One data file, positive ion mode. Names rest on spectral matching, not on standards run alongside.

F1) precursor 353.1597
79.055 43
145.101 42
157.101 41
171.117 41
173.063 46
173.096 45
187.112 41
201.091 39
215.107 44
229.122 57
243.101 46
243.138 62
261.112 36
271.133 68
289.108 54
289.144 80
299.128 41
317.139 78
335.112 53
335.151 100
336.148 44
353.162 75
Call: The ion is C18H25O7+. tR 283 s.
Annotated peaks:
353.162 = C18H25O7+ (precursor)
335.151 = C18H23O6+ loss of H2O
317.139 = C18H21O5+ loss of 2 H2O
299.128 = C18H19O4+ loss of 3 H2O
289.144 = C17H21O4+ loss of CH2O2 + H2O
289.108 = C16H17O5+ loss of C2H8O2
271.133 = C17H19O3+ loss of CH6O4
261.112 = C15H17O4+ loss of C3H8O3
243.138 = C16H19O2+
243.101 = C15H15O3+
229.122 = C15H17O2+
215.107 = C14H15O2+
201.091 = C13H13O2+
187.112 = C13H15O+
173.096 = C12H13O+
171.117 = C13H15+
157.101 = C12H13+
79.055 = C6H7+

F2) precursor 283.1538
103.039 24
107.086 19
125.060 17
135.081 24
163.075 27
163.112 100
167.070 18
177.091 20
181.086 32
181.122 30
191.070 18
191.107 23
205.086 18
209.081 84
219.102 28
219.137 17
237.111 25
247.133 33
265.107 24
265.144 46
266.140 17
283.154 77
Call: C15H23O5+; most likely C15H22O5 as [M+H]+. No structure assigned. tR 303 s.
Annotated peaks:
283.154 = C15H23O5+ (precursor)
265.144 = C15H21O4+ loss of H2O
247.133 = C15H19O3+ loss of 2 H2O
219.102 = C13H15O3+ loss of C2H8O2
209.081 = C11H13O4+ loss of C4H10O
205.086 = C12H13O3+ loss of C3H10O2
191.107 = C12H15O2+ loss of C3H8O3
181.122 = C11H17O2+
181.086 = C10H13O3+
177.091 = C11H13O2+
167.070 = C9H11O3+
163.112 = C11H15O+
163.075 = C10H11O2+
135.081 = C9H11O+
125.060 = C7H9O2+
107.086 = C8H11+
103.039 = C4H7O3+
Chance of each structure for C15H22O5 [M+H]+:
artemisinin, CC1CCC2C(C)C(=O)OC3OC4(C)CCC1C32OO4, p=0.25
CC1CCC2C(C)C(=O)OC23C2OOC(C)(CCC13)O2, p=0.09
CC1CCC23OOC(C)(O2)C2OC3(C1)C(C)C(=O)C2C, p=0.06
Pleurospiroketal E, CC1=C2CCC(C)(O)C(O)C2OC12OC(C)(C)CC2=O, p=0.06
other, p=0.54

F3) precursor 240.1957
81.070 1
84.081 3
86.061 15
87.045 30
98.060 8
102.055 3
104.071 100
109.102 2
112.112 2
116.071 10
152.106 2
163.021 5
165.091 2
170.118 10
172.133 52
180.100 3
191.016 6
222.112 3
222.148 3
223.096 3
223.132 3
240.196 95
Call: C14H26NO2+; most likely C14H25NO2 as [M+H]+. No structure assigned. tR 293 s.
Annotated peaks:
240.196 = C14H26NO2+ (precursor)
172.133 = C9H18NO2+ loss of C5H8
170.118 = C9H16NO2+ loss of C5H10
116.071 = C5H10NO2+
104.071 = C4H10NO2+
98.060 = C5H8NO+
87.045 = C4H7O2+
86.061 = C4H8NO+
Chance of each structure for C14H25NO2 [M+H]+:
CC(C)=CCN(CC=C(C)C)CCCC(=O)O (in silico), p=0.11
other, p=0.89

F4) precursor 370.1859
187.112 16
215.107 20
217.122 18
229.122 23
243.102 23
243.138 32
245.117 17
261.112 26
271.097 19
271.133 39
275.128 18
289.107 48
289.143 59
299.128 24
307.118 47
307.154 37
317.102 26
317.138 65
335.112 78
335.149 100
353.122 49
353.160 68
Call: C18H28NO7+; most likely C18H24O7 as [M+NH4]+. No structure assigned. tR 286 s.
Annotated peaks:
353.160 = C18H25O7+ loss of NH3
335.149 = C18H23O6+ loss of H2O + NH3
317.138 = C18H21O5+ loss of 2 H2O + NH3
307.154 = C17H23O5+ loss of CH5NO2
307.118 = C16H19O6+ loss of C2H9NO
299.128 = C18H19O4+ loss of H9NO3
289.143 = C17H21O4+ loss of CH7NO3
289.107 = C16H17O5+ loss of C2H11NO2
275.128 = C16H19O4+ loss of C2H9NO3
271.133 = C17H19O3+ loss of CH9NO4
271.097 = C16H15O4+ loss of C2H13NO3
261.112 = C15H17O4+
243.138 = C16H19O2+
243.102 = C15H15O3+
229.122 = C15H17O2+
217.122 = C14H17O2+
187.112 = C13H15O+

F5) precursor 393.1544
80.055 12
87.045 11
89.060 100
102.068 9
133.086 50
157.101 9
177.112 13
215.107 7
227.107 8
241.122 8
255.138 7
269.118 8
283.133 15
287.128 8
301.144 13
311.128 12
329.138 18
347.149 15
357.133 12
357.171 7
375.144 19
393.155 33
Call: The ion is C20H25O8+. tR 307 s.
Annotated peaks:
393.155 = C20H25O8+ (precursor)
375.144 = C20H23O7+ loss of H2O
357.133 = C20H21O6+ loss of 2 H2O
347.149 = C19H23O6+ loss of CH2O2
329.138 = C19H21O5+ loss of CH2O2 + H2O
311.128 = C19H19O4+ loss of CH6O4
301.144 = C18H21O4+ loss of C2H4O4
287.128 = C17H19O4+
283.133 = C18H19O3+
269.118 = C17H17O3+
255.138 = C17H19O2+
227.107 = C15H15O2+
215.107 = C14H15O2+
177.112 = C8H17O4+
157.101 = C12H13+
89.060 = C4H9O2+
87.045 = C4H7O2+

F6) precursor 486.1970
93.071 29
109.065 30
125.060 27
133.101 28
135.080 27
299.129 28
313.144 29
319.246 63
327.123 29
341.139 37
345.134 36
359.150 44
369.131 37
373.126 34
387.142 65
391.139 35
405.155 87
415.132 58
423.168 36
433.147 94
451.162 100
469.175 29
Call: The ion is C22H32NO11+. tR 277 s.
Annotated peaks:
451.162 = C22H27O10+ loss of H2O + NH3
405.155 = C21H25O8+ loss of CH7NO3
391.139 = C20H23O8+ loss of C2H9NO3
359.150 = C20H23O6+
345.134 = C19H21O6+
341.139 = C20H21O5+
327.123 = C19H19O5+
313.144 = C19H21O4+
135.080 = C9H11O+
125.060 = C7H9O2+
109.065 = C7H9O+
93.071 = C7H9+

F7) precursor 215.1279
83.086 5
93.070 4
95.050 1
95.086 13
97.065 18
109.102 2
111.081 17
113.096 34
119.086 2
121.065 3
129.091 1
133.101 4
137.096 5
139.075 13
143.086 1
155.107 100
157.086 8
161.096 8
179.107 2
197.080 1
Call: The ion is C11H19O4+. Likely class: Keto acids and derivatives. tR 291 s.
Annotated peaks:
161.096 = C11H13O+ loss of 3 H2O
157.086 = C8H13O3+ loss of C3H6O
155.107 = C9H15O2+ loss of C2H4O2
139.075 = C8H11O2+ loss of C3H8O2
137.096 = C9H13O+ loss of C2H6O3
113.096 = C7H13O+
111.081 = C7H11O+
97.065 = C6H9O+
95.086 = C7H11+
83.086 = C6H11+

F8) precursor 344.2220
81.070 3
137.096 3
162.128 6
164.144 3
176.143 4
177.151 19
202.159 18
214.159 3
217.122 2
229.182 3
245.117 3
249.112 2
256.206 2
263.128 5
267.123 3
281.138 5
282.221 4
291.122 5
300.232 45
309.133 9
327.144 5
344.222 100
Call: The ion is C21H30NO3+. tR 309 s.
Annotated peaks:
344.222 = C21H30NO3+ (precursor)
300.232 = C20H30NO+ loss of CO2
282.221 = C20H28N+ loss of CH2O3
256.206 = C18H26N+ loss of C3H4O3
245.117 = C15H17O3+ loss of C6H13N
217.122 = C14H17O2+
214.159 = C15H20N+
202.159 = C14H20N+
177.151 = C12H19N+•
176.143 = C12H18N+
164.144 = C11H18N+
162.128 = C11H16N+
137.096 = C9H13O+
81.070 = C6H9+

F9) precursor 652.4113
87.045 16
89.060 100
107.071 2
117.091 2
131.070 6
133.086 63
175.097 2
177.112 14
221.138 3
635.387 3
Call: [M+NH4]+ of C28H58O15. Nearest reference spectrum HO-PEG14-OH, OCCOCCOCCOCCOCCOCCOCCOCCOCCOCCOCCOCCOCCOCCO; the fit is partial, so an isomer is as likely. tR 281 s.
Annotated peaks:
635.387 = C28H59O15+ loss of NH3
221.138 = C10H21O5+
177.112 = C8H17O4+
175.097 = C8H15O4+
131.070 = C6H11O3+
117.091 = C6H13O2+
89.060 = C4H9O2+
87.045 = C4H7O2+

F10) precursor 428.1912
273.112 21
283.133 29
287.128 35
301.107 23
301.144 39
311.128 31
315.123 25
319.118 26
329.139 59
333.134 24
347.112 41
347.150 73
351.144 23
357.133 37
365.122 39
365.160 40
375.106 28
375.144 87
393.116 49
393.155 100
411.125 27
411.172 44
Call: C20H30NO9+; most likely C20H26O9 as [M+NH4]+. No structure assigned. tR 279 s.
Annotated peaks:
393.155 = C20H25O8+ loss of H2O + NH3
375.144 = C20H23O7+ loss of 2 H2O + NH3
365.160 = C19H25O7+ loss of CH5NO2
357.133 = C20H21O6+ loss of H9NO3
351.144 = C18H23O7+ loss of C2H7NO2
347.150 = C19H23O6+ loss of CH7NO3
333.134 = C18H21O6+ loss of C2H9NO3
329.139 = C19H21O5+ loss of CH9NO4
319.118 = C17H19O6+
315.123 = C18H19O5+
311.128 = C19H19O4+
301.144 = C18H21O4+
301.107 = C17H17O5+
287.128 = C17H19O4+
283.133 = C18H19O3+

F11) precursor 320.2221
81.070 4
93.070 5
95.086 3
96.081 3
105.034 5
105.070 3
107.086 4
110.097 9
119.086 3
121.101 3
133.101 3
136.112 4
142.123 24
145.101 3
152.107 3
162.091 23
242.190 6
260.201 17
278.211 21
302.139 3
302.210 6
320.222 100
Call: The ion is C19H30NO3+. tR 279 s.
Annotated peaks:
320.222 = C19H30NO3+ (precursor)
278.211 = C17H28NO2+ loss of C2H2O
260.201 = C17H26NO+ loss of C2H4O2
242.190 = C17H24N+ loss of C2H6O3
162.091 = C10H12NO+
152.107 = C9H14NO+
142.123 = C8H16NO+
136.112 = C9H14N+
121.101 = C9H13+
119.086 = C9H11+
110.097 = C7H12N+
107.086 = C8H11+
105.070 = C8H9+
105.034 = C7H5O+
96.081 = C6H10N+
95.086 = C7H11+
93.070 = C7H9+
81.070 = C6H9+

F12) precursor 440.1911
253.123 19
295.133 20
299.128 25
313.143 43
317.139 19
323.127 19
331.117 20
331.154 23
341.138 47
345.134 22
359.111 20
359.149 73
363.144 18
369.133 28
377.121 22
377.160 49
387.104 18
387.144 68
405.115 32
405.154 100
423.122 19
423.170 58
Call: C21H30NO9+; most likely C21H26O9 as [M+NH4]+. No structure assigned. tR 287 s.
Annotated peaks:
405.154 = C21H25O8+ loss of H2O + NH3
387.144 = C21H23O7+ loss of 2 H2O + NH3
377.160 = C20H25O7+ loss of CH5NO2
369.133 = C21H21O6+ loss of H9NO3
363.144 = C19H23O7+ loss of C2H7NO2
359.149 = C20H23O6+ loss of CH7NO3
345.134 = C19H21O6+ loss of C2H9NO3
341.138 = C20H21O5+ loss of CH9NO4
331.154 = C19H23O5+
331.117 = C18H19O6+
317.139 = C18H21O5+
313.143 = C19H21O4+
299.128 = C18H19O4+
295.133 = C19H19O3+

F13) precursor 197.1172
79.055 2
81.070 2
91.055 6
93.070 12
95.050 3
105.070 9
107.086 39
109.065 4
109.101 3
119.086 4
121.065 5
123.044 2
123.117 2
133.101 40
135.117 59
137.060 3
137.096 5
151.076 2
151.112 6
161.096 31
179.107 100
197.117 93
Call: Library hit: Loliolide; C11H16O3; [M+H]+; C1(C)(C)CC(O)CC2(C)OC(=O)C=C12. tR 297 s.
Annotated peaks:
197.117 = C11H17O3+ (precursor)
179.107 = C11H15O2+ loss of H2O
161.096 = C11H13O+ loss of 2 H2O
151.112 = C10H15O+ loss of CH2O2
151.076 = C9H11O2+ loss of C2H6O
137.096 = C9H13O+ loss of C2H4O2
137.060 = C8H9O2+ loss of C3H8O
135.117 = C10H15+ loss of CH2O3
123.117 = C9H15+ loss of C2H2O3
123.044 = C7H7O2+ loss of C4H10O
121.065 = C8H9O+ loss of C3H8O2
119.086 = C9H11+ loss of C2H6O3
109.101 = C8H13+ loss of C3H4O3
109.065 = C7H9O+ loss of C4H8O2
107.086 = C8H11+ loss of C3H6O3
105.070 = C8H9+ loss of C3H8O3
95.050 = C6H7O+
93.070 = C7H9+
91.055 = C7H7+
81.070 = C6H9+
79.055 = C6H7+

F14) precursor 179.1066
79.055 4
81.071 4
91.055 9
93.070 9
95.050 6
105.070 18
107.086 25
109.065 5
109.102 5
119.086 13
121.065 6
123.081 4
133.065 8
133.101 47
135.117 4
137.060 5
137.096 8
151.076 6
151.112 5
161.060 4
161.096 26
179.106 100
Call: The ion is C11H15O2+. tR 296 s.
Annotated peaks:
179.106 = C11H15O2+ (precursor)
161.096 = C11H13O+ loss of H2O
151.112 = C10H15O+ loss of CO
151.076 = C9H11O2+ loss of C2H4
137.096 = C9H13O+ loss of C2H2O
137.060 = C8H9O2+ loss of C3H6
135.117 = C10H15+ loss of CO2
133.065 = C9H9O+ loss of C2H6O
123.081 = C8H11O+ loss of C3H4O
121.065 = C8H9O+ loss of C3H6O
119.086 = C9H11+ loss of C2H4O2
109.102 = C8H13+ loss of C3H2O2
109.065 = C7H9O+ loss of C4H6O
107.086 = C8H11+ loss of C3H4O2
105.070 = C8H9+ loss of C3H6O2
95.050 = C6H7O+ loss of C5H8O
93.070 = C7H9+ loss of C4H6O2
91.055 = C7H7+ loss of C4H8O2
81.071 = C6H9+ loss of C5H6O2
79.055 = C6H7+

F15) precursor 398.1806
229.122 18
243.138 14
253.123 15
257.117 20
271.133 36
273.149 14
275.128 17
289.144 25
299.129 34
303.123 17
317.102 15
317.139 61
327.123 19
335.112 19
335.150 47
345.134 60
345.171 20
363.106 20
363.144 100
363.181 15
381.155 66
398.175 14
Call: C19H28NO8+; most likely C19H24O8 as [M+NH4]+. No structure assigned. tR 289 s.
Annotated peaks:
381.155 = C19H25O8+ loss of NH3
363.144 = C19H23O7+ loss of H2O + NH3
345.134 = C19H21O6+ loss of 2 H2O + NH3
335.150 = C18H23O6+ loss of CH5NO2
335.112 = C17H19O7+ loss of C2H9NO
327.123 = C19H19O5+ loss of H9NO3
317.139 = C18H21O5+ loss of CH7NO3
317.102 = C17H17O6+ loss of C2H11NO2
303.123 = C17H19O5+ loss of C2H9NO3
299.129 = C18H19O4+ loss of CH9NO4
289.144 = C17H21O4+
275.128 = C16H19O4+
273.149 = C17H21O3+
271.133 = C17H19O3+
257.117 = C16H17O3+
253.123 = C17H17O2+
243.138 = C16H19O2+
229.122 = C15H17O2+

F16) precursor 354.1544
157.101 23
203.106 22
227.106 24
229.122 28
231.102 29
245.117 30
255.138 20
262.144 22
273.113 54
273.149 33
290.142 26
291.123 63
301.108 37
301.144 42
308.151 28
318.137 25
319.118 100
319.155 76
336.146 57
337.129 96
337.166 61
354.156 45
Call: The ion is C17H24NO7+. tR 278 s.
Annotated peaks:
354.156 = C17H24NO7+ (precursor)
337.129 = C17H21O7+ loss of NH3
336.146 = C17H22NO6+ loss of H2O
319.118 = C17H19O6+ loss of H2O + NH3
308.151 = C16H22NO5+ loss of CH2O2
301.108 = C17H17O5+ loss of 2 H2O + NH3
291.123 = C16H19O5+ loss of CH5NO2
273.113 = C16H17O4+ loss of CH7NO3
262.144 = C15H20NO3+ loss of C2H4O4
245.117 = C15H17O3+
231.102 = C14H15O3+
229.122 = C15H17O2+
227.106 = C15H15O2+
203.106 = C13H15O2+
157.101 = C12H13+

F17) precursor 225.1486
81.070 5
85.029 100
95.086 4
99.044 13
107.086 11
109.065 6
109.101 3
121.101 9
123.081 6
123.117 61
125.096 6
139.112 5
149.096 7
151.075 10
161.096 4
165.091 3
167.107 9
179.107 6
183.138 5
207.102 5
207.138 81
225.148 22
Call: The ion is C13H21O3+. tR 309 s.
Annotated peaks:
225.148 = C13H21O3+ (precursor)
207.138 = C13H19O2+ loss of H2O
183.138 = C11H19O2+ loss of C2H2O
179.107 = C11H15O2+ loss of C2H6O
167.107 = C10H15O2+ loss of C3H6O
151.075 = C9H11O2+ loss of C4H10O
149.096 = C10H13O+ loss of C3H8O2
139.112 = C9H15O+ loss of C4H6O2
125.096 = C8H13O+
123.117 = C9H15+
123.081 = C8H11O+
121.101 = C9H13+
109.065 = C7H9O+
107.086 = C8H11+
99.044 = C5H7O2+
95.086 = C7H11+
85.029 = C4H5O2+
81.070 = C6H9+

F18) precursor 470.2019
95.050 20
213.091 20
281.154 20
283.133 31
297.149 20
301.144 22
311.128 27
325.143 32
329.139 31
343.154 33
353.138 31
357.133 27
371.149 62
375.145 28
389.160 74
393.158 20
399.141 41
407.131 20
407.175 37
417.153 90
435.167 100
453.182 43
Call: C22H32NO10+; most likely C22H28O10 as [M+NH4]+. No structure assigned. tR 296 s.
Annotated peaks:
435.167 = C22H27O9+ loss of H2O + NH3
389.160 = C21H25O7+ loss of CH7NO3
375.145 = C20H23O7+ loss of C2H9NO3
371.149 = C21H23O6+ loss of CH9NO4
357.133 = C20H21O6+
353.138 = C21H21O5+
343.154 = C20H23O5+
329.139 = C19H21O5+
325.143 = C20H21O4+
311.128 = C19H19O4+
301.144 = C18H21O4+
297.149 = C19H21O3+
281.154 = C19H21O2+
213.091 = C14H13O2+
95.050 = C6H7O+

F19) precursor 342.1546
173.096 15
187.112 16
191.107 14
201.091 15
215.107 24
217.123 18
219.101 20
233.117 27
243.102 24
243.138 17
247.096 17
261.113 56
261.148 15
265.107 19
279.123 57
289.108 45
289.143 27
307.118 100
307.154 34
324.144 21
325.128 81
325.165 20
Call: The ion is C16H24NO7+. tR 282 s.
Annotated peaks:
325.128 = C16H21O7+ loss of NH3
307.118 = C16H19O6+ loss of H2O + NH3
289.108 = C16H17O5+ loss of 2 H2O + NH3
279.123 = C15H19O5+ loss of CH5NO2
265.107 = C14H17O5+ loss of C2H7NO2
261.113 = C15H17O4+ loss of CH7NO3
247.096 = C14H15O4+ loss of C2H9NO3
243.102 = C15H15O3+ loss of CH9NO4
233.117 = C14H17O3+
219.101 = C13H15O3+
217.123 = C14H17O2+
215.107 = C14H15O2+
201.091 = C13H13O2+
191.107 = C12H15O2+
187.112 = C13H15O+
173.096 = C12H13O+

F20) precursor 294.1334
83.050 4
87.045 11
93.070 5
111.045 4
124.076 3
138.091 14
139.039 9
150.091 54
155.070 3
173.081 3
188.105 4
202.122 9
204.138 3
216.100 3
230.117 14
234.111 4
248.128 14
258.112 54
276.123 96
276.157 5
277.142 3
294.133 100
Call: C15H20NO5+; most likely C15H19NO5 as [M+H]+. No structure assigned. tR 299 s.
Annotated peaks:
294.133 = C15H20NO5+ (precursor)
276.123 = C15H18NO4+ loss of H2O
258.112 = C15H16NO3+ loss of 2 H2O
248.128 = C14H18NO3+ loss of CH2O2
230.117 = C14H16NO2+ loss of CH2O2 + H2O
150.091 = C9H12NO+
139.039 = C7H7O3+
138.091 = C8H12NO+
111.045 = C6H7O2+
93.070 = C7H9+
87.045 = C4H7O2+
83.050 = C5H7O+

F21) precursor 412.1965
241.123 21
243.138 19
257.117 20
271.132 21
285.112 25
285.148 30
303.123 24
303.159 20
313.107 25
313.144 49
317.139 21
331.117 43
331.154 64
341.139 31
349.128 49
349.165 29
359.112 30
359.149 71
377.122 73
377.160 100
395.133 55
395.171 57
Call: C20H30NO8+; most likely C20H26O8 as [M+NH4]+. No structure assigned. tR 285 s.
Annotated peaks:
395.171 = C20H27O8+ loss of NH3
377.160 = C20H25O7+ loss of H2O + NH3
359.149 = C20H23O6+ loss of 2 H2O + NH3
349.165 = C19H25O6+ loss of CH5NO2
349.128 = C18H21O7+ loss of C2H9NO
341.139 = C20H21O5+ loss of H9NO3
331.154 = C19H23O5+ loss of CH7NO3
331.117 = C18H19O6+ loss of C2H11NO2
317.139 = C18H21O5+ loss of C2H9NO3
313.144 = C19H21O4+ loss of CH9NO4
313.107 = C18H17O5+ loss of C2H13NO3
303.159 = C18H23O4+
303.123 = C17H19O5+
285.148 = C18H21O3+
285.112 = C17H17O4+
243.138 = C16H19O2+

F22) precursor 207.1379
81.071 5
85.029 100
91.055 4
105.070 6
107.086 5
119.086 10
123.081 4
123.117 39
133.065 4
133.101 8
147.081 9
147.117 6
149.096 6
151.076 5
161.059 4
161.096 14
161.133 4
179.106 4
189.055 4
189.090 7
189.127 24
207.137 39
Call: The ion is C13H19O2+. tR 311 s.
Annotated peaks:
207.137 = C13H19O2+ (precursor)
189.127 = C13H17O+ loss of H2O
161.133 = C12H17+ loss of CH2O2
161.096 = C11H13O+ loss of C2H6O
151.076 = C9H11O2+ loss of C4H8
149.096 = C10H13O+ loss of C3H6O
147.117 = C11H15+ loss of C2H4O2
147.081 = C10H11O+ loss of C3H8O
133.065 = C9H9O+ loss of C4H10O
123.117 = C9H15+ loss of C4H4O2
123.081 = C8H11O+ loss of C5H8O
119.086 = C9H11+ loss of C4H8O2
107.086 = C8H11+
105.070 = C8H9+
91.055 = C7H7+
85.029 = C4H5O2+
81.071 = C6H9+

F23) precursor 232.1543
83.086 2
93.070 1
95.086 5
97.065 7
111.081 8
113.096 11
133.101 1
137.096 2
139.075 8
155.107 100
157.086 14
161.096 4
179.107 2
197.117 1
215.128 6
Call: The ion is C11H22NO4+. tR 294 s.
Annotated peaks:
215.128 = C11H19O4+ loss of NH3
157.086 = C8H13O3+ loss of C3H9NO
155.107 = C9H15O2+ loss of C2H7NO2
139.075 = C8H11O2+ loss of C3H11NO2
113.096 = C7H13O+
111.081 = C7H11O+
97.065 = C6H9O+
95.086 = C7H11+

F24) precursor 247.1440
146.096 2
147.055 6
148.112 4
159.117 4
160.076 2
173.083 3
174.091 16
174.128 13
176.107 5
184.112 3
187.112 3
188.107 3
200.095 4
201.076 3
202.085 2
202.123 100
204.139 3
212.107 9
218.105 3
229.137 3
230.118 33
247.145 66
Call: The ion is C14H19N2O2+. tR 301 s.
Annotated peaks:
247.145 = C14H19N2O2+ (precursor)
230.118 = C14H16NO2+ loss of NH3
212.107 = C14H14NO+ loss of H2O + NH3
202.123 = C13H16NO+ loss of CH3NO
176.107 = C11H14NO+ loss of C3H5NO
174.128 = C12H16N+ loss of C2H3NO2
174.091 = C11H12NO+ loss of C3H7NO
147.055 = C8H7N2O+

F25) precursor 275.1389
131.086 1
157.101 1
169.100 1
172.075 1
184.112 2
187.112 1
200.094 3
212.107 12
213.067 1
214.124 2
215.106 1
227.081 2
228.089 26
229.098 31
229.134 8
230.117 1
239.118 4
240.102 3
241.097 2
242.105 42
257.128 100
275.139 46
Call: C15H19N2O3+; most likely C15H18N2O3 as [M+H]+. No structure assigned. tR 286 s.
Annotated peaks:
275.139 = C15H19N2O3+ (precursor)
257.128 = C15H17N2O2+ loss of H2O
242.105 = C14H14N2O2+•
229.134 = C14H17N2O+ loss of CH2O2
229.098 = C13H13N2O2+ loss of C2H6O
228.089 = C13H12N2O2+•
212.107 = C14H14NO+ loss of CH5NO2

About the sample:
Source given for the study: environmental samples
Acquired on: Q Exactive
Preparation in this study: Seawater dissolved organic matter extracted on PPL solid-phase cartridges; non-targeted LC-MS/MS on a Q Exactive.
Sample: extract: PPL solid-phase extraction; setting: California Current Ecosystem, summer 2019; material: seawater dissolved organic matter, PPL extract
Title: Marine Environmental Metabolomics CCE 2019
